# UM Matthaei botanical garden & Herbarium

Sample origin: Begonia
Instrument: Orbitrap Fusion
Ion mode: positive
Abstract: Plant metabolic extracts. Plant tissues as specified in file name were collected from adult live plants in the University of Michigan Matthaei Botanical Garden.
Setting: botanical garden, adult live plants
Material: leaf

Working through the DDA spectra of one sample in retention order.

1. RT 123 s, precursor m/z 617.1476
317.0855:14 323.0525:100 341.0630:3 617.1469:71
Composition C27H30NaO15+; not identified further. Estimated probability 1.00.
Candidates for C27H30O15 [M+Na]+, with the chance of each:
- Tectorigenin 7-O-xylosylglucoside, COc1c(OC2OC(COC3OCC(O)C(O)C3O)C(O)C(O)C2O)cc2occ(-c3ccc(O)cc3)c(=O)c2c1O: 0.06
- COc1c(OC2OC(COC3OCC(O)(CO)C3O)C(O)C(O)C2O)cc2occ(-c3ccc(O)cc3)c(=O)c2c1O: 0.06
- COc1ccc(-c2cc(=O)c3c(O)c(OC4OC(COC5OCC(O)C(O)C5O)C(O)C(O)C4O)c(O)cc3o2)cc1: 0.06
- not listed: 0.82
Peaks:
- 617.1469 = C27H30NaO15+ precursor
- 323.0525 = C16H12NaO6+
- 317.0855 = C11H18NaO9+

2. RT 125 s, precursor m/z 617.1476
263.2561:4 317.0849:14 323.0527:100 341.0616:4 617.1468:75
Composition C27H30NaO15+; not identified further. Estimated probability 1.00.
Candidates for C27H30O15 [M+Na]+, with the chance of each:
- Tectorigenin 7-O-xylosylglucoside, COc1c(OC2OC(COC3OCC(O)C(O)C3O)C(O)C(O)C2O)cc2occ(-c3ccc(O)cc3)c(=O)c2c1O: 0.06
- COc1c(OC2OC(COC3OCC(O)(CO)C3O)C(O)C(O)C2O)cc2occ(-c3ccc(O)cc3)c(=O)c2c1O: 0.06
- COc1ccc(-c2cc(=O)c3c(O)c(OC4OC(COC5OCC(O)C(O)C5O)C(O)C(O)C4O)c(O)cc3o2)cc1: 0.06
- not listed: 0.82
Peaks:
- 617.1468 = C27H30NaO15+ precursor
- 323.0527 = C16H12NaO6+
- 317.0849 = C11H18NaO9+

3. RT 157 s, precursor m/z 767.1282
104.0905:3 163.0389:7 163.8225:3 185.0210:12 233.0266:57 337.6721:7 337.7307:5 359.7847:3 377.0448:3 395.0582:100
Composition C30H32NaO22+; not identified further. Likely class: Organooxygen compounds. Estimated probability 0.97.
Peaks:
- 395.0582 = C15H16NaO11+
- 233.0266 = C6H10NaO8+
- 185.0210 = C9H6NaO3+
- 163.0389 = C9H7O3+

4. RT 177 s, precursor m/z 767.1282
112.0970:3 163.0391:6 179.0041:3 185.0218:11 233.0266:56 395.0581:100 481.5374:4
Composition C30H32NaO22+; not identified further. Likely class: Organooxygen compounds. Estimated probability 0.97.
Peaks:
- 395.0581 = C15H16NaO11+
- 233.0266 = C6H10NaO8+
- 185.0218 = C9H6NaO3+
- 163.0391 = C9H7O3+

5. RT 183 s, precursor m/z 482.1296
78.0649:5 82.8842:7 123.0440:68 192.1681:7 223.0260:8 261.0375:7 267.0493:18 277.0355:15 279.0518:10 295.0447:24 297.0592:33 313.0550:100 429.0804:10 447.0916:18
C21H24NO12+; most likely C21H20O12 as [M+NH4]+. No structure assigned. Likely class: Flavonoids. Estimated probability 0.98.
Peaks:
- 447.0916 = C21H19O11+ (loss of H2O + NH3)
- 429.0804 = C21H17O10+ (loss of 2 H2O + NH3)
- 313.0550 = C13H13O9+
- 295.0447 = C13H11O8+
- 277.0355 = C13H9O7+
- 267.0493 = C12H11O7+
- 123.0440 = C7H7O2+

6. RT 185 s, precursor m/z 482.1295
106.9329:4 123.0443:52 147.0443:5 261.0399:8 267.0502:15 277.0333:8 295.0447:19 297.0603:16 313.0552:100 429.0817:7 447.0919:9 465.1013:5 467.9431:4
C21H24NO12+; most likely C21H20O12 as [M+NH4]+. No structure assigned. Likely class: Flavonoids. Estimated probability 0.99.
Peaks:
- 465.1013 = C21H21O12+ (loss of NH3)
- 447.0919 = C21H19O11+ (loss of H2O + NH3)
- 429.0817 = C21H17O10+ (loss of 2 H2O + NH3)
- 313.0552 = C13H13O9+
- 297.0603 = C13H13O8+
- 295.0447 = C13H11O8+
- 267.0502 = C12H11O7+
- 261.0399 = C13H9O6+
- 147.0443 = C9H7O2+
- 123.0443 = C7H7O2+

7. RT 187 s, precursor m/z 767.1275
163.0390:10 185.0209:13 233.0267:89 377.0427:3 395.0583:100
Composition C30H32NaO22+; not identified further. Likely class: Organooxygen compounds. Estimated probability 0.97.
Peaks:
- 395.0583 = C15H16NaO11+
- 233.0267 = C6H10NaO8+
- 185.0209 = C9H6NaO3+
- 163.0390 = C9H7O3+

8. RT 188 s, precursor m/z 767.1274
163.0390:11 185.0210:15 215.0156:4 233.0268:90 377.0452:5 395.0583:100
Composition C30H32NaO22+; not identified further. Likely class: Organooxygen compounds. Estimated probability 0.97.
Peaks:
- 395.0583 = C15H16NaO11+
- 233.0268 = C6H10NaO8+
- 185.0210 = C9H6NaO3+
- 163.0390 = C9H7O3+

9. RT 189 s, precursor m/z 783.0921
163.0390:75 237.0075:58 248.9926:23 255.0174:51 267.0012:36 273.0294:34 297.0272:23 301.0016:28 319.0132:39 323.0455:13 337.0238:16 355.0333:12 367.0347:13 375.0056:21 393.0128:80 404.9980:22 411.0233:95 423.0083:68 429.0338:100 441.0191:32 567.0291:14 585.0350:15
Unassigned.

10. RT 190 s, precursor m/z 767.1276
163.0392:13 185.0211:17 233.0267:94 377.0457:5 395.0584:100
Composition C30H32NaO22+; not identified further. Likely class: Organooxygen compounds. Estimated probability 0.97.
Peaks:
- 395.0584 = C15H16NaO11+
- 233.0267 = C6H10NaO8+
- 185.0211 = C9H6NaO3+
- 163.0392 = C9H7O3+

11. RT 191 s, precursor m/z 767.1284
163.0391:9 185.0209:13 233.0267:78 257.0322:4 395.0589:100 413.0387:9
Composition C30H32NaO22+; not identified further. Likely class: Organooxygen compounds. Estimated probability 0.97.
Peaks:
- 395.0589 = C15H16NaO11+
- 233.0267 = C6H10NaO8+
- 185.0209 = C9H6NaO3+
- 163.0391 = C9H7O3+

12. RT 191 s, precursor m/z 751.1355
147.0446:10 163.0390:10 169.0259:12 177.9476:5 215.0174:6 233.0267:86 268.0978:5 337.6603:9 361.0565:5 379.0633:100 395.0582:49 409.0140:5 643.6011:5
No annotation.
